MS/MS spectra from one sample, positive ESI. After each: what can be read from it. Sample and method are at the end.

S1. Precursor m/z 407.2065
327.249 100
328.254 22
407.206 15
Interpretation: Ion C17H36NaO7S+, likely [M+Na]+ of C17H36O7S; structure open. Class: Organic sulfuric acids and derivatives. Confidence 0.94. Retention 326 s.
Possible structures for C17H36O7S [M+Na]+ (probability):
  0.46 2-[2-(2-undecoxyethoxy)ethoxy]ethyl hydrogen sulfate, CCCCCCCCCCCOCCOCCOCCOS(=O)(=O)O
  0.54 something else
Peaks:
  327.249: C17H36NaO4+
  407.206: precursor

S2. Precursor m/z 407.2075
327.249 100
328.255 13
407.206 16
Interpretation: Ion C17H36NaO7S+, likely [M+Na]+ of C17H36O7S; structure open. Class: Organic sulfuric acids and derivatives. Confidence 0.94. Retention 328 s.
Possible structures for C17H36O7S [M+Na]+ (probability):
  0.46 2-[2-(2-undecoxyethoxy)ethoxy]ethyl hydrogen sulfate, CCCCCCCCCCCOCCOCCOCCOS(=O)(=O)O
  0.54 something else
Peaks:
  327.249: C17H36NaO4+
  407.206: precursor

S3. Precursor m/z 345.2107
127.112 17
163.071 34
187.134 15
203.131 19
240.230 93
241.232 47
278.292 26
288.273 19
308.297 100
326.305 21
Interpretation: No annotation. Retention 330 s.

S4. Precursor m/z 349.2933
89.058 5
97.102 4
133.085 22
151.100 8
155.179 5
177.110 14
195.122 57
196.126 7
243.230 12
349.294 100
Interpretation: Ion C19H41O5+, likely [M+H]+ of C19H40O5; structure open. Confidence 0.96. Retention 337 s.
Possible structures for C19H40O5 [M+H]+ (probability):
  0.37 2-[2-[2-(2-undecoxyethoxy)ethoxy]ethoxy]ethanol, CCCCCCCCCCCOCCOCCOCCOCCO
  0.07 2-[2-[2-[2-(2-methyldecoxy)ethoxy]ethoxy]ethoxy]ethanol, CCCCCCCCC(C)COCCOCCOCCOCCO
  0.06 2-[2-[2-[2-(3-methyldecoxy)ethoxy]ethoxy]ethoxy]ethanol, CCCCCCCC(C)CCOCCOCCOCCOCCO
  0.04 2-[2-[2-(2-undecan-5-yloxyethoxy)ethoxy]ethoxy]ethanol, CCCCCCC(CCCC)OCCOCCOCCOCCO
  0.03 2-[2-[2-[2-(4-methyldecoxy)ethoxy]ethoxy]ethoxy]ethanol, CCCCCCC(C)CCCOCCOCCOCCOCCO
  0.43 something else
Peaks:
  97.102: C7H13+
  155.179: C11H23+
  195.122: C8H19O5+
  243.230: C15H31O2+
  349.294: precursor

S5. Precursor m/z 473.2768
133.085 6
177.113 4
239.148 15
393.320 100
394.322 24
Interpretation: Ion C21H45O9S+, likely [M+H]+ of C21H44O9S; structure open. Class: Organic sulfuric acids and derivatives. Confidence 0.91. Retention 340 s.
Possible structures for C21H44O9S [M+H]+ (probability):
  0.20 CCCCCCCCCCCOCCOCCOCCOCCOCCOS(=O)(=O)O (in silico)
  0.80 something else
Peaks:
  133.085: C6H13O3+
  177.113: C8H17O4+
  393.320: C21H45O6+

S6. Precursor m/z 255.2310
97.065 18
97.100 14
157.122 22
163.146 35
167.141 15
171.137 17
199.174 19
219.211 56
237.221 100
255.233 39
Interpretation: The ion is C16H31O2+. Confidence 1.00. Retention 358 s.
Peaks:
  97.065: C6H9O+
  157.122: C9H17O2+
  167.141: C11H19O+
  171.137: C10H19O2+
  219.211: C16H27+
  237.221: C16H29O+
  255.233: precursor

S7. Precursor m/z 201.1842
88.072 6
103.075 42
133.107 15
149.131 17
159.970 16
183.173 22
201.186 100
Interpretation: The ion is C12H25O2+. Confidence 0.94. Retention 373 s.
Possible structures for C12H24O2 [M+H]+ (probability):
  0.14 5-methylhexyl pentanoate, CCCCC(=O)OCCCCC(C)C
  0.07 Heptyl valerate, CCCCCCCOC(=O)CCCC
  0.79 something else
Peaks:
  103.075: C5H11O2+
  149.131: C11H17+
  183.173: C12H23O+
  201.186: precursor

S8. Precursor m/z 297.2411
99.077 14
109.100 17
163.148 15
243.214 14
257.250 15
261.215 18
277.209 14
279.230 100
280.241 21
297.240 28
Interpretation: The ion is C18H33O3+. Class: Fatty Acyls. Confidence 1.00. Retention 376 s.
Peaks:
  109.100: C8H13+
  163.148: C12H19+
  279.230: C18H31O2+
  297.240: precursor

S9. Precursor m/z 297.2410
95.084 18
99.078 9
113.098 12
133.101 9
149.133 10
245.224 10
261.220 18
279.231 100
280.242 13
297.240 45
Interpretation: The ion is C18H33O3+. Confidence 1.00. Retention 379 s.
Peaks:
  133.101: C10H13+
  149.133: C11H17+
  261.220: C18H29O+
  279.231: C18H31O2+
  297.240: precursor

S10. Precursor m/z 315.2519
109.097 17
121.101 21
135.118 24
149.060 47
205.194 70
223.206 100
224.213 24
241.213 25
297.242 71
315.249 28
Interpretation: Ion C18H35O4+, likely [M+H]+ of C18H34O4; structure open. Class: Glycerolipids. Confidence 0.93. Retention 386 s.
Peaks:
  121.101: C9H13+
  135.118: C10H15+
  205.194: C15H25+
  223.206: C15H27O+
  297.242: C18H33O3+
  315.249: precursor

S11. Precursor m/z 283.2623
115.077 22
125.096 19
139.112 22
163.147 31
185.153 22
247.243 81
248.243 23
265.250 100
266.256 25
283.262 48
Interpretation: The ion is C18H35O2+. Confidence 1.00. Retention 389 s.
Peaks:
  125.096: C8H13O+
  139.112: C9H15O+
  185.153: C11H21O2+
  247.243: C18H31+
  265.250: C18H33O+
  283.262: precursor

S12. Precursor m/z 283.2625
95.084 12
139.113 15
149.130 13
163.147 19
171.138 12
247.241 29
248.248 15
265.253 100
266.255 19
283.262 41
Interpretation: The ion is C18H35O2+. Confidence 1.00. Retention 390 s.
Peaks:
  139.113: C9H15O+
  171.138: C10H19O2+
  247.241: C18H31+
  265.253: C18H33O+
  283.262: precursor

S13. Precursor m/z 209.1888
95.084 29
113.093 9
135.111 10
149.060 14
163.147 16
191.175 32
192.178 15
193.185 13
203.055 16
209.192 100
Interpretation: No annotation. Retention 396 s.

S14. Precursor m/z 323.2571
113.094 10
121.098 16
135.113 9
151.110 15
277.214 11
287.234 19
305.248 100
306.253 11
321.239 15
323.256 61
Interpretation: The ion is C20H35O3+. Confidence 0.99. Retention 396 s.
Peaks:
  277.214: C18H29O2+
  305.248: C20H33O2+
  323.256: precursor

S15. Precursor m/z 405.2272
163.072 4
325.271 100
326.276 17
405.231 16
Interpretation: Ion C18H38NaO6S+, likely [M+Na]+ of C18H38O6S; structure open. Class: Organic sulfuric acids and derivatives. Confidence 0.95. Retention 398 s.
Possible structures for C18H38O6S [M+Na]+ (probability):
  0.43 2-(2-tetradecoxyethoxy)ethyl hydrogen sulfate, CCCCCCCCCCCCCCOCCOCCOS(=O)(=O)O
  0.57 something else
Peaks:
  325.271: C18H38NaO3+
  405.231: precursor

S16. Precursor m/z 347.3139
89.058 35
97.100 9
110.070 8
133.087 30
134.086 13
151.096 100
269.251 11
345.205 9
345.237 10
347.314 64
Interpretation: Ion C20H43O4+, likely [M+H]+ of C20H42O4; structure open. Class: Organooxygen compounds. Confidence 0.92. Retention 402 s.
Possible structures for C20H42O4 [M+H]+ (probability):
  0.39 2-[2-(2-tetradecoxyethoxy)ethoxy]ethanol, CCCCCCCCCCCCCCOCCOCCOCCO
  0.03 2-[2-(2-tetradecan-7-yloxyethoxy)ethoxy]ethanol, CCCCCCCC(CCCCCC)OCCOCCOCCO
  0.58 something else
Peaks:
  97.100: C7H13+
  151.096: C6H15O4+
  347.314: precursor

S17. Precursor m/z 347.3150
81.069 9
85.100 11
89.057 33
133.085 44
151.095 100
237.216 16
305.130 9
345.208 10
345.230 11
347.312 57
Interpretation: Ion C20H43O4+, likely [M+H]+ of C20H42O4; structure open. Class: Organooxygen compounds. Confidence 0.96. Retention 403 s.
Possible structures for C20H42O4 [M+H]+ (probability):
  0.38 2-[2-(2-tetradecoxyethoxy)ethoxy]ethanol, CCCCCCCCCCCCCCOCCOCCOCCO
  0.03 2-[2-(2-tetradecan-7-yloxyethoxy)ethoxy]ethanol, CCCCCCCC(CCCCCC)OCCOCCOCCO
  0.59 something else
Peaks:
  81.069: C6H9+
  85.100: C6H13+
  151.095: C6H15O4+
  347.312: precursor

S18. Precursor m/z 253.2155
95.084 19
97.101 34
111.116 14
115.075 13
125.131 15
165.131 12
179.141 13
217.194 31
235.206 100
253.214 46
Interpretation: The ion is C16H29O2+. Confidence 0.99. Retention 405 s.
Peaks:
  95.084: C7H11+
  97.101: C7H13+
  111.116: C8H15+
  115.075: C6H11O2+
  125.131: C9H17+
  179.141: C12H19O+
  217.194: C16H25+
  235.206: C16H27O+
  253.214: precursor

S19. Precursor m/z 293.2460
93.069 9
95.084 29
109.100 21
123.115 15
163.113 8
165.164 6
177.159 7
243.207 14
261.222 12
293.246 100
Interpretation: The ion is C19H33O2+. Confidence 0.99. Retention 409 s.
Peaks:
  93.069: C7H9+
  95.084: C7H11+
  109.100: C8H13+
  123.115: C9H15+
  165.164: C12H21+
  261.222: C18H29O+
  293.246: precursor

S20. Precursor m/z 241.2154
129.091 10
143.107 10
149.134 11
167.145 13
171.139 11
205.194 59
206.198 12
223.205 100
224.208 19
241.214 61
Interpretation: Ion C15H29O2+, likely [M+H]+ of C15H28O2; structure open. Confidence 0.94. Retention 411 s.
Peaks:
  129.091: C7H13O2+
  143.107: C8H15O2+
  171.139: C10H19O2+
  205.194: C15H25+
  223.205: C15H27O+
  241.214: precursor

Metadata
Organism or sample type: Homo sapiens
Acquired on: maXis
Preparation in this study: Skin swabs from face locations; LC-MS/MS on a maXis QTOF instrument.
Time: day 1, 0 hours after first use
Material: facial skin swab
Treatment: Colgate facial cleanser
Dataset: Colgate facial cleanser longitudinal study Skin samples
